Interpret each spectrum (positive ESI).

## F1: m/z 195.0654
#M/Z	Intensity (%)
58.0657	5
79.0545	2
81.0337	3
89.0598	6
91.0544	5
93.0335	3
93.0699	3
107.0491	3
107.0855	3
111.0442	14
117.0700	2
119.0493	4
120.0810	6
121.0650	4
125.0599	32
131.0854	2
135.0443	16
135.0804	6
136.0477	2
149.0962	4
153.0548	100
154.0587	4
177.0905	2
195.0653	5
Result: The ion is C10H11O4+. Retention 1.9 min.
Fragment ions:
- 91.0544 C7H7+
- 111.0442 C6H7O2+ (C4H4O2 lost)
- 121.0650 C8H9O+ (C2H2O3 lost)
- 125.0599 C7H9O2+ (C3H2O2 lost)
- 135.0443 C8H7O2+ (C2H4O2 lost)
- 153.0548 C8H9O3+ (C2H2O lost)
- 195.0653 C10H11O4+ precursor

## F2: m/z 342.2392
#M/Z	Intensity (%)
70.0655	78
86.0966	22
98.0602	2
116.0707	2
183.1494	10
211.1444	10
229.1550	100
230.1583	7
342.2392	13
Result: C17H31N3O4, seen as [M+H]+. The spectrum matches diprotin A, CCC(C)C(N)C(=O)N1CCCC1C(=O)NC(C(=O)O)C(C)CC (MSI level 2). Stereochemistry is not determined. Retention 2.0 min.
Fragment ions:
- 70.0655 C4H8N+
- 86.0966 C5H12N+
- 98.0602 C5H8NO+
- 116.0707 C5H10NO2+
- 183.1494 C10H19N2O+
- 211.1444 C11H19N2O2+
- 229.1550 C11H21N2O3+
- 342.2392 C17H32N3O4+ precursor

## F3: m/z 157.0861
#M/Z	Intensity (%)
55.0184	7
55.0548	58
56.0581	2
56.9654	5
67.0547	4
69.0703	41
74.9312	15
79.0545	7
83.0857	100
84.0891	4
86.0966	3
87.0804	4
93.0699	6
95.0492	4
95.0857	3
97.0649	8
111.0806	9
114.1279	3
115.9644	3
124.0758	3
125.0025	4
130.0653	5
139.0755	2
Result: The ion is C8H13O3+. Retention 2.0 min.
Fragment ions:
- 55.0184 C3H3O+
- 55.0548 C4H7+
- 69.0703 C5H9+ (C3H4O3 lost)
- 79.0545 C6H7+ (C2H6O3 lost)
- 83.0857 C6H11+ (C2H2O3 lost)
- 87.0804 C5H11O+ (C3H2O2 lost)
- 93.0699 C7H9+ (CH2O2 + H2O lost)
- 97.0649 C6H9O+ (C2H4O2 lost)
- 111.0806 C7H11O+ (CH2O2 lost)

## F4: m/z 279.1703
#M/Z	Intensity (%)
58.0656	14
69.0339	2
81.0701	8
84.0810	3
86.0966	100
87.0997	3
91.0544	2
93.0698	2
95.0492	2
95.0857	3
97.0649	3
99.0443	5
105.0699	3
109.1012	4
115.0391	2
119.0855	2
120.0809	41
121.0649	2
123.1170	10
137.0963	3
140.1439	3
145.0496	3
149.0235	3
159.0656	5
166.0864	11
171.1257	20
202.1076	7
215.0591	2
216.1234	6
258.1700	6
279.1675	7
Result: Ion C15H23N2O3+, likely [M+H]+ of C15H22N2O3; structure open. Likely class: Carboxylic acids and derivatives. Retention 2.0 min.
Fragment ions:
- 58.0656 C3H8N+
- 81.0701 C6H9+
- 86.0966 C5H12N+
- 99.0443 C5H7O2+
- 120.0809 C8H10N+
- 123.1170 C9H15+
- 166.0864 C9H12NO2+
- 279.1675 C15H23N2O3+ precursor

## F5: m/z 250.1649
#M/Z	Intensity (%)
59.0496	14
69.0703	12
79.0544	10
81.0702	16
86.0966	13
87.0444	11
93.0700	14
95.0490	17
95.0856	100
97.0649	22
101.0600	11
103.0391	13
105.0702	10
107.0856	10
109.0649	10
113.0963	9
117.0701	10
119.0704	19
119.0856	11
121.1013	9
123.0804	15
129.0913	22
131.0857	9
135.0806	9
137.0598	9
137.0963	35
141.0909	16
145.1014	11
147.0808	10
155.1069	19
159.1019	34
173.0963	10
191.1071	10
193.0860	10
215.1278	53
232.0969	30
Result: Ion C11H24NO5+, likely [M+NH4]+ of C11H20O5; structure open. Retention 2.0 min.
Fragment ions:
- 59.0496 C3H7O+
- 69.0703 C5H9+
- 79.0544 C6H7+
- 81.0702 C6H9+
- 87.0444 C4H7O2+
- 93.0700 C7H9+
- 95.0490 C6H7O+
- 95.0856 C7H11+
- 97.0649 C6H9O+
- 101.0600 C5H9O2+
- 103.0391 C4H7O3+
- 105.0702 C8H9+
- 107.0856 C8H11+
- 109.0649 C7H9O+
- 113.0963 C7H13O+
- 117.0701 C9H9+
- 119.0704 C5H11O3+
- 119.0856 C9H11+
- 123.0804 C8H11O+
- 129.0913 C7H13O2+
- 131.0857 C10H11+
- 135.0806 C9H11O+
- 137.0598 C8H9O2+
- 137.0963 C9H13O+
- 141.0909 C8H13O2+
- 147.0808 C10H11O+
- 155.1069 C9H15O2+ (C2H9NO3 lost)
- 159.1019 C8H15O3+ (C3H9NO2 lost)
- 215.1278 C11H19O4+ (H2O + NH3 lost)

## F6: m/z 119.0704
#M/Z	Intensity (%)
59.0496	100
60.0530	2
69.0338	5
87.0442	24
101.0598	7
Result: The ion is C5H11O3+. Retention 2.1 min.
Fragment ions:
- 59.0496 C3H7O+ (C2H4O2 lost)
- 69.0338 C4H5O+ (CH6O2 lost)
- 87.0442 C4H7O2+ (CH4O lost)
- 101.0598 C5H9O2+ (H2O lost)

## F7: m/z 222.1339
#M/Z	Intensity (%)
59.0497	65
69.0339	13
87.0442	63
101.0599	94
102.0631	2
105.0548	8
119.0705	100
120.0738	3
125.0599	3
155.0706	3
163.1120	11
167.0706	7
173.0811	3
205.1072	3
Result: Ion C9H20NO5+, likely [M+NH4]+ of C9H16O5; structure open. Retention 2.1 min.
Ranked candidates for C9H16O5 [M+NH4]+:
- [(2R)-4-methoxy-4-oxobutan-2-yl] (3R)-3-hydroxybutanoate, COC(=O)CC(C)OC(=O)CC(C)O (in silico) 15%
- something else 85%
Fragment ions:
- 59.0497 C3H7O+
- 69.0339 C4H5O+
- 87.0442 C4H7O2+
- 101.0599 C5H9O2+
- 105.0548 C4H9O3+
- 119.0705 C5H11O3+

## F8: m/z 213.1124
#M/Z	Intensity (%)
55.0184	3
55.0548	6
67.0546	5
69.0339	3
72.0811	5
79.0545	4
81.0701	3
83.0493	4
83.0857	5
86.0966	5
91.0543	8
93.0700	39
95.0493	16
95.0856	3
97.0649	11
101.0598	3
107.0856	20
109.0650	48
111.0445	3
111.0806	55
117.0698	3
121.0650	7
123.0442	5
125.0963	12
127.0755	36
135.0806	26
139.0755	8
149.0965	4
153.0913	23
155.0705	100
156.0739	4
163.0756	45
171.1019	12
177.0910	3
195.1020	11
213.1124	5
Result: The ion is C11H17O4+. Retention 2.1 min.
Fragment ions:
- 55.0548 C4H7+
- 67.0546 C5H7+
- 83.0493 C5H7O+
- 83.0857 C6H11+
- 91.0543 C7H7+
- 93.0700 C7H9+
- 95.0493 C6H7O+
- 97.0649 C6H9O+
- 107.0856 C8H11+
- 109.0650 C7H9O+
- 111.0806 C7H11O+
- 121.0650 C8H9O+ (C3H8O3 lost)
- 123.0442 C7H7O2+ (C4H10O2 lost)
- 125.0963 C8H13O+ (C3H4O3 lost)
- 127.0755 C7H11O2+ (C4H6O2 lost)
- 135.0806 C9H11O+ (C2H6O3 lost)
- 139.0755 C8H11O2+ (C3H6O2 lost)
- 149.0965 C10H13O+ (CH2O2 + H2O lost)
- 153.0913 C9H13O2+ (C2H4O2 lost)
- 155.0705 C8H11O3+ (C3H6O lost)
- 163.0756 C10H11O2+ (CH6O2 lost)
- 171.1019 C9H15O3+ (C2H2O lost)
- 195.1020 C11H15O3+ (H2O lost)
- 213.1124 C11H17O4+ precursor

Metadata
Source given for the study: environmental samples
Mass spectrometer: Q Exactive
Preparation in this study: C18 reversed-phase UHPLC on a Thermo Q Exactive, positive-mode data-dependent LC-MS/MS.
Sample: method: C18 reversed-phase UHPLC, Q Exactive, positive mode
Title: EMP 500 Metabolomics
Keywords: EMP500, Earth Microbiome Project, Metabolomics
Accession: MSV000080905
